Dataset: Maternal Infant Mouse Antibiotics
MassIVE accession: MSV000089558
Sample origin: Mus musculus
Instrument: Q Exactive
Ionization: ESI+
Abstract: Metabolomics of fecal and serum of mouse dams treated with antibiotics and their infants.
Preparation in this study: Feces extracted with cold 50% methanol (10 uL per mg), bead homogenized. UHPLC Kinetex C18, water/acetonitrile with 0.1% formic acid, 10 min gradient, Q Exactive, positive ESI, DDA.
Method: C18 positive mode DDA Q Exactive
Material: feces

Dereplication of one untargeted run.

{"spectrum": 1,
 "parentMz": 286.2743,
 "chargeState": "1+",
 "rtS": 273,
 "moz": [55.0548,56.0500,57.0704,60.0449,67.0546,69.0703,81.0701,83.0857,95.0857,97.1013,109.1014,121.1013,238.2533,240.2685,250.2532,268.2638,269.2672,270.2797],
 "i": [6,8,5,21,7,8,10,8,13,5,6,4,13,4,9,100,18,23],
 "annotation": ["C4H7+","C3H6N+","C4H9+","C2H6NO+","C5H7+","C5H9+","C6H9+","C6H11+","C7H11+","C7H13+","C8H13+","","C16H32N+","C16H34N+","C17H32N+","C17H34NO+","",""]}
Call: Likely formula C17H35NO2 ([M+H]+, ion C17H36NO2+).
Chance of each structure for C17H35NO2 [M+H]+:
3-dehydro-15-methylhexadecasphinganine, CC(C)CCCCCCCCCCCC(=O)C(N)CO (0.09)
none of these (0.91)

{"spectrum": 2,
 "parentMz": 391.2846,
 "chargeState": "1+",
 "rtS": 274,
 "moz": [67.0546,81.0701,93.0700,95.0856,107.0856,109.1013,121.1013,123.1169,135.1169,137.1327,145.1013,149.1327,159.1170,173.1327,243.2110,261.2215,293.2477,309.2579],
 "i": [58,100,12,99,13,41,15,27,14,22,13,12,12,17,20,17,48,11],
 "annotation": ["C5H7+","C6H9+","C7H9+","C7H11+","C8H11+","C8H13+","","C9H15+","C10H15+","C10H17+","C11H13+","C11H17+","C12H15+","C13H17+","C18H27+","C18H29O+","C19H33O2+","C23H33+"]}
Call: Composition C24H39O4+; not identified further.

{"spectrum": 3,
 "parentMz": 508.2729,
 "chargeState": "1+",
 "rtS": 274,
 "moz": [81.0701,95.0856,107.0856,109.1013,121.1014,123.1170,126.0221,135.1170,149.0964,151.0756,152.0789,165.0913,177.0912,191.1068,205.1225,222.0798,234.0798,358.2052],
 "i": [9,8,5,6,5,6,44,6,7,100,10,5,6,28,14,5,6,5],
 "annotation": ["C6H9+","C7H11+","C8H11+","C8H13+","","C9H15+","C2H8NO3S+","C10H15+","C10H13O+","C9H11O2+","","C10H13O2+","C11H13O2+","C12H15O2+","C13H17O2+","C8H16NO4S+","C9H16NO4S+","C18H32NO4S+"]}
Call: Likely formula C27H41NO6S ([M+H]+, ion C27H42NO6S+). Likely class: Prenol lipids.
Chance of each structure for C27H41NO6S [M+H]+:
CC(=CCCC1(C)CCc2cc(O)c(C)c(C)c2O1)CCC=C(C)CCC(=O)NCCS(=O)(=O)O (in silico) (0.21)
none of these (0.79)

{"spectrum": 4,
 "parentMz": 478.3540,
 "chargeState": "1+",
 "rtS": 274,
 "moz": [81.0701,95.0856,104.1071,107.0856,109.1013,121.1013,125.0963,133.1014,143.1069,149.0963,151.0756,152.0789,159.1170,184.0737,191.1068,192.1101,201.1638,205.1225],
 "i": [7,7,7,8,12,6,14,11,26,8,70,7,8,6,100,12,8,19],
 "annotation": ["C6H9+","C7H11+","","C8H11+","C8H13+","","C8H13O+","C10H13+","C8H15O2+","C10H13O+","C9H11O2+","","C12H15+","","C12H15O2+","","C15H21+","C13H17O2+"]}
Call: Likely formula C28H44O5 ([M+NH4]+, ion C28H48NO5+). Likely class: Prenol lipids.

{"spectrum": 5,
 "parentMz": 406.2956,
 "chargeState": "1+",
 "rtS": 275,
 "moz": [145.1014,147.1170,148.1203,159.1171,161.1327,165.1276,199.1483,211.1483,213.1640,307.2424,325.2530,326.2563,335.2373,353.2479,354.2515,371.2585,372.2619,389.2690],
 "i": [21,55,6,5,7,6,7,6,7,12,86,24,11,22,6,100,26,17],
 "annotation": ["C11H13+","C11H15+","","C12H15+","C12H17+","C11H17O+","C15H19+","C16H19+","C16H21+","C23H31+","C23H33O+","","C24H31O+","C24H33O2+","","C24H35O3+","","C24H37O4+"]}
Call: Likely formula C24H36O4 ([M+NH4]+, ion C24H40NO4+).
Chance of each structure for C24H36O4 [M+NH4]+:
3,12-Diketocholanic acid, CC(CCC(=O)O)C1CCC2C3CCC4CC(=O)CCC4(C)C3CC(=O)C12C (0.45)
3,7-Diketocholanic acid, CC(CCC(=O)O)C1CCC2C3C(=O)CC4CC(=O)CCC4(C)C3CCC12C (0.07)
none of these (0.48)
